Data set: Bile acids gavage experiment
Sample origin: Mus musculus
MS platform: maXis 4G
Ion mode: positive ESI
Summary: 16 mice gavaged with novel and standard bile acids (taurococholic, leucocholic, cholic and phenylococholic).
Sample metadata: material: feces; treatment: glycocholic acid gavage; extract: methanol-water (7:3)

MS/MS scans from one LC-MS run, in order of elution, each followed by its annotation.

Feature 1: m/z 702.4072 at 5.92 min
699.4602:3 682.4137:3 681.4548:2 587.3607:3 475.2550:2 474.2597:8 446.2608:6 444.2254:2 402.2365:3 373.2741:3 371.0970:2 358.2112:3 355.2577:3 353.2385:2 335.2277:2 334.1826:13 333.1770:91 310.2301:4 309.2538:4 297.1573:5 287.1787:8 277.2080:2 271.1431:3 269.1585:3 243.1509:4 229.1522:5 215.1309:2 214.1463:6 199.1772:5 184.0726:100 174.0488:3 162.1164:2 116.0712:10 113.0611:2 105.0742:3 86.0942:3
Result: Precursor ion composition C39H61NO8P+; no structure assigned.
Peaks: 116.0712 C5H10NO2+; 184.0726 C5H15NO4P+; 474.2597 C23H41NO7P+

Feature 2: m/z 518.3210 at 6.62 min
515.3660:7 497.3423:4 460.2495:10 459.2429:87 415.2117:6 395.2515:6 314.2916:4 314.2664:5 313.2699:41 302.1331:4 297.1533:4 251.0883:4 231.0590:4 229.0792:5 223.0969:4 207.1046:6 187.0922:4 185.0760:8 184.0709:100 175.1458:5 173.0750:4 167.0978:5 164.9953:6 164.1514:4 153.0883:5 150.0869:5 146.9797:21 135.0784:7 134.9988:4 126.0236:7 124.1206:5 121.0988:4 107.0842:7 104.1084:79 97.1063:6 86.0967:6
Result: Composition C24H50NNaO7P+; not identified further. Likely class: Glycerophospholipids. Confidence 1.00.
Peaks: 86.0967 C5H12N+; 104.1084 C5H14NO+; 135.0784 C7H12NaO+; 153.0883 C7H14NaO2+; 223.0969 C12H15O4+

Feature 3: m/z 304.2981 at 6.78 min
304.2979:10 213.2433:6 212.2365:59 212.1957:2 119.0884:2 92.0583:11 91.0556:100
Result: Benzododecinium, CCCCCCCCCCCC[N+](C)(C)Cc1ccccc1 or a close isomer (C21H38N, [M]+). Likely class: Benzene and substituted derivatives. Confidence 0.95.
Peaks: 91.0556 C7H7+; 212.2365 C14H30N+; 304.2979 C21H38N+ (precursor)
Possible structures for C21H38N [M]+ (probability): Benzododecinium, CCCCCCCCCCCC[N+](C)(C)Cc1ccccc1: 0.95; none of these: 0.05

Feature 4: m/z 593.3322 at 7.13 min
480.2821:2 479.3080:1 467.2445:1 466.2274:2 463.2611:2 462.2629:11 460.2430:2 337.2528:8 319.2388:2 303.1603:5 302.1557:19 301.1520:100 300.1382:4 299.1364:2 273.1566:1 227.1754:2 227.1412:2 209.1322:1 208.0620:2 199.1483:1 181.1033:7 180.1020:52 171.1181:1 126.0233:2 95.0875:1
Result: Ion C33H45N4O6+, likely [M+H]+ of C33H44N4O6; structure open. Likely class: Tetrapyrroles and derivatives. Confidence 0.97.
Peaks: 180.1020 C10H14NO2+; 300.1382 C21H18NO+; 301.1520 C12H21N4O5+; 337.2528 C24H33O+
Possible structures for C33H44N4O6 [M+H]+ (probability): Urobilinogen, CCC1=C(C)C(Cc2[nH]c(Cc3[nH]c(CC4NC(=O)C(C)=C4CC)c(C)c3CCC(=O)O)c(CCC(=O)O)c2C)NC1=O: 0.45; none of these: 0.55

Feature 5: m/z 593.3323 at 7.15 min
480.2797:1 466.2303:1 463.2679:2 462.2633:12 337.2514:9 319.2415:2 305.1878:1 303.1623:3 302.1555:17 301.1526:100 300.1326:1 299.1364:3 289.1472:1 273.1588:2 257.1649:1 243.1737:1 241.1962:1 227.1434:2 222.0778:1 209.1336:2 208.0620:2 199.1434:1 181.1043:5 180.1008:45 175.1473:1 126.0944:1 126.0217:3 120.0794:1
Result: Ion C33H45N4O6+, likely [M+H]+ of C33H44N4O6; structure open. Likely class: Tetrapyrroles and derivatives. Confidence 0.97.
Possible structures for C33H44N4O6 [M+H]+ (probability): Urobilinogen, CCC1=C(C)C(Cc2[nH]c(Cc3[nH]c(CC4NC(=O)C(C)=C4CC)c(C)c3CCC(=O)O)c(CCC(=O)O)c2C)NC1=O: 0.45; none of these: 0.55

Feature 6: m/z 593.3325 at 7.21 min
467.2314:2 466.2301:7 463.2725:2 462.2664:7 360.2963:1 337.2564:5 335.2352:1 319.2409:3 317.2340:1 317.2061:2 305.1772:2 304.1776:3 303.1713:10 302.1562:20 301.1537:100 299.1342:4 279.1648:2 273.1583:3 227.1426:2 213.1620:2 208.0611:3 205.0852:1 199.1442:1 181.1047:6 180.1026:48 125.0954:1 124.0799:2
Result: Ion C33H45N4O6+, likely [M+H]+ of C33H44N4O6; structure open. Likely class: Tetrapyrroles and derivatives. Confidence 0.96.
Peaks: 180.1026 C10H14NO2+; 301.1537 C17H21N2O3+; 303.1713 C17H23N2O3+; 462.2664 C29H36NO4+
Possible structures for C33H44N4O6 [M+H]+ (probability): Urobilinogen, CCC1=C(C)C(Cc2[nH]c(Cc3[nH]c(CC4NC(=O)C(C)=C4CC)c(C)c3CCC(=O)O)c(CCC(=O)O)c2C)NC1=O: 0.45; none of these: 0.55

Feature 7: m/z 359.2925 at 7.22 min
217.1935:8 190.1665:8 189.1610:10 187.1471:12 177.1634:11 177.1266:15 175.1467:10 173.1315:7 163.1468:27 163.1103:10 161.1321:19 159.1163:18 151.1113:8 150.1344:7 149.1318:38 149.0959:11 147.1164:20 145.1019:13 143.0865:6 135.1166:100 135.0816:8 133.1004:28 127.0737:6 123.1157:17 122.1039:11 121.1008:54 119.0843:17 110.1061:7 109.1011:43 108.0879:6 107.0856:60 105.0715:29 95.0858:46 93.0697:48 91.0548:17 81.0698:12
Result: Composition C24H39O2+; not identified further. Likely class: Steroids and steroid derivatives. Confidence 1.00.
Peaks: 81.0698 C6H9+; 91.0548 C7H7+; 93.0697 C7H9+; 95.0858 C7H11+; 107.0856 C8H11+; 109.1011 C8H13+; 121.1008 C9H13+; 133.1004 C10H13+; 135.0816 C9H11O+; 135.1166 C10H15+; 143.0865 C11H11+; 145.1019 C11H13+; 147.1164 C11H15+; 149.0959 C10H13O+; 149.1318 C11H17+; 151.1113 C10H15O+; 159.1163 C12H15+; 161.1321 C12H17+; 173.1315 C13H17+; 177.1266 C12H17O+; 177.1634 C13H21+; 187.1471 C14H19+

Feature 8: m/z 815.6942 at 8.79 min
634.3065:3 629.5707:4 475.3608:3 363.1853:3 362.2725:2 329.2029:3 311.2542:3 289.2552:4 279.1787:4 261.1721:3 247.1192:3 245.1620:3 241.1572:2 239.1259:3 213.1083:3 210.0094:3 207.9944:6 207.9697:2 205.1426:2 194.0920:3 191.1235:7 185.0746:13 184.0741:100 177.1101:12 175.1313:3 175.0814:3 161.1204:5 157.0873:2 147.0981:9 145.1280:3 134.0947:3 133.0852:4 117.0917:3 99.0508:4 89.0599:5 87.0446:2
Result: Lipid: SM 42:1;O2 (C47H95N2O6P, [M+H]+). Sum composition; the individual chains are not resolved.
Peaks: 184.0741 C5H15NO4P+; 289.2552 C20H33O+

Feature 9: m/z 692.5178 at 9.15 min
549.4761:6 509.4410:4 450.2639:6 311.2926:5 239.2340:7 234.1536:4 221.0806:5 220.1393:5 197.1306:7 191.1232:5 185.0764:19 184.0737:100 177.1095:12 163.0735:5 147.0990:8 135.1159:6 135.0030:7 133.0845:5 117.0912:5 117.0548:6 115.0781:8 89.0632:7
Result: Level 3: PC 29:0 | C37H74NO8P | [M+H]+.
Peaks: 117.0548 C5H9O3+; 117.0912 C6H13O2+; 135.1159 C10H15+; 184.0737 C5H15NO4P+; 197.1306 C8H22O3P+; 221.0806 C12H13O4+; 311.2926 C20H39O2+; 450.2639 C21H41NO7P+

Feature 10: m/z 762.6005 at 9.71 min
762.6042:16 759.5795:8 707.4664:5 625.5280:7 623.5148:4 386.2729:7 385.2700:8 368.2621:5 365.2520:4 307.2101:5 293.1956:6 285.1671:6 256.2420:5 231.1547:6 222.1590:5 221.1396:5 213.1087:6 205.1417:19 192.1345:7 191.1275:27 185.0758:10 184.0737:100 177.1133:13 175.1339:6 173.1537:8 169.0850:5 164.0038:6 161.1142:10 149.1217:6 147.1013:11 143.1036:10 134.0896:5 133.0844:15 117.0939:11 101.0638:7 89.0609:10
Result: Fragments are those of a phosphatidylcholine. Mass fits PC 34:0, C42H84NO8P, as [M+H]+.
Peaks: 147.1013 C7H15O3+; 169.0850 C9H13O3+; 173.1537 C10H21O2+; 175.1339 C9H19O3+; 184.0737 C5H15NO4P+; 191.1275 C9H19O4+; 385.2700 C18H42O6P+; 762.6042 C42H85NO8P+ (precursor)

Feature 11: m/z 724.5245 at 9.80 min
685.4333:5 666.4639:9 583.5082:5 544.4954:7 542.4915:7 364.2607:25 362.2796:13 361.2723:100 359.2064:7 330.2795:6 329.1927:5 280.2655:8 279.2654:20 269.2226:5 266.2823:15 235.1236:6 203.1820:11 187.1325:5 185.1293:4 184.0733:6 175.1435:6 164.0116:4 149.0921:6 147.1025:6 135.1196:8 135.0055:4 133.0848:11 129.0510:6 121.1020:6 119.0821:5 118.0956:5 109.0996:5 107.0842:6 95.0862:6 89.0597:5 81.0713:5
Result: Composition C41H75NO7P+; not identified further. Likely class: Glycerophospholipids. Confidence 1.00.
Peaks: 95.0862 C7H11+; 121.1020 C9H13+; 147.1025 C7H15O3+; 164.0116 C4H7NO4P+; 184.0733 C5H15NO4P+; 187.1325 C10H19O3+; 280.2655 C18H34NO+; 329.1927 C24H25O+; 330.2795 C22H36NO+; 361.2723 C23H37O3+; 362.2796 C19H41NO3P+; 364.2607 C18H39NO4P+; 583.5082 C39H67O3+

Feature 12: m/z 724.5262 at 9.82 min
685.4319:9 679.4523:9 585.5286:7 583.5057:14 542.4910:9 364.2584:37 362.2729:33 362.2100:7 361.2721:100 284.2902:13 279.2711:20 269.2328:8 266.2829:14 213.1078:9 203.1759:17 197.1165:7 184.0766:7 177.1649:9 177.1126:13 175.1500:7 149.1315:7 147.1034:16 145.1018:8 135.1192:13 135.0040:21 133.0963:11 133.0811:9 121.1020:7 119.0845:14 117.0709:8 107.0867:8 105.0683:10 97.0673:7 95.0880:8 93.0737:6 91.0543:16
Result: Composition C41H75NO7P+; not identified further. Likely class: Glycerophospholipids. Confidence 0.97.
Peaks: 91.0543 C7H7+; 107.0867 C8H11+; 117.0709 C9H9+; 119.0845 C9H11+; 121.1020 C9H13+; 145.1018 C11H13+; 147.1034 C10H13N+•; 149.1315 C11H17+; 177.1649 C13H21+; 184.0766 C12H10NO+; 197.1165 C11H17O3+; 266.2829 C18H36N+; 361.2721 C23H37O3+; 583.5057 C39H67O3+; 585.5286 C39H69O3+

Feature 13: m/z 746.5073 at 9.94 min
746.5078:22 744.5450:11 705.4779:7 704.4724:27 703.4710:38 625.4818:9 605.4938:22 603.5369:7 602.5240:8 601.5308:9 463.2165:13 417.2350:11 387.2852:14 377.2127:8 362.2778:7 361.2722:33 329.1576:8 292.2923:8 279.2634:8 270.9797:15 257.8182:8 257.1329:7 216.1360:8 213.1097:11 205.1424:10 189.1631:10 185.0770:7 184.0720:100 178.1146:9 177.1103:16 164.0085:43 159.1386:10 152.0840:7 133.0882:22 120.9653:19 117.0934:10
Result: Composition C41H74NNaO7P+; not identified further. Likely class: Glycerophospholipids. Another ion of the same compound would help confirm this. Confidence 0.94.
Peaks: 159.1386 C9H19O2+; 164.0085 C2H8NNaO4P+; 205.1424 C10H21O4+; 213.1097 C9H18NaO4+; 216.1360 C12H19NNaO+; 257.1329 C20H17+; 377.2127 C25H29O3+; 387.2852 C23H40NaO3+; 417.2350 C19H39NaO6P+; 703.4710 C39H69NaO7P+; 704.4724 C39H70NaO7P+•; 746.5078 C41H74NNaO7P+ (precursor)

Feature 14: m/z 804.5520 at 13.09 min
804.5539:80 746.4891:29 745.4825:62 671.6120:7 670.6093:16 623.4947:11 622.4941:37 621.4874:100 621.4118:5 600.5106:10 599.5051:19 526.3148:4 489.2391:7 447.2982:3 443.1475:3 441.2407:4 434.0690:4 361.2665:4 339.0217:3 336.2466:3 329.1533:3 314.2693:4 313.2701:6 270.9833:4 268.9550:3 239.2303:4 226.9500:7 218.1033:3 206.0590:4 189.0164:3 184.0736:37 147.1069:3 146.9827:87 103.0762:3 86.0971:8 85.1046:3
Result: Composition C44H80NNaO8P+; not identified further. Likely class: Glycerophospholipids. Confidence 0.98.
Peaks: 86.0971 C5H12N+; 146.9827 C2H5NaO4P+; 314.2693 C18H36NO3+; 489.2391 C25H39NaO6P+; 745.4825 C41H71NaO8P+; 746.4891 C41H72NaO8P+•; 804.5539 C44H80NNaO8P+ (precursor)

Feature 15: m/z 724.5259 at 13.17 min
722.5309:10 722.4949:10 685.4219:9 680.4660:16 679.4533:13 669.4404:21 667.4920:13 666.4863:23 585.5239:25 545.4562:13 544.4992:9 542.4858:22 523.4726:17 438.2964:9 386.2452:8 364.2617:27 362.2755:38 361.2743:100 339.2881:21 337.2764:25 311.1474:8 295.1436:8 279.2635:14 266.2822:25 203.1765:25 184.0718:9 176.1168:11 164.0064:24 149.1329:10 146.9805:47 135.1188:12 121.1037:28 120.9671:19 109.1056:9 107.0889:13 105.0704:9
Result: Composition C41H75NO7P+; not identified further. Likely class: Glycerophospholipids. Confidence 0.92.
Peaks: 105.0704 C8H9+; 149.1329 C11H17+; 339.2881 C21H39O3+; 361.2743 C23H37O3+; 386.2452 C20H37NO4P+; 438.2964 C21H45NO6P+; 523.4726 C33H63O4+; 545.4562 C35H61O4+; 585.5239 C39H69O3+; 666.4863 C38H69NO6P+; 667.4920 C38H70NO6P+•; 680.4660 C38H67NO7P+
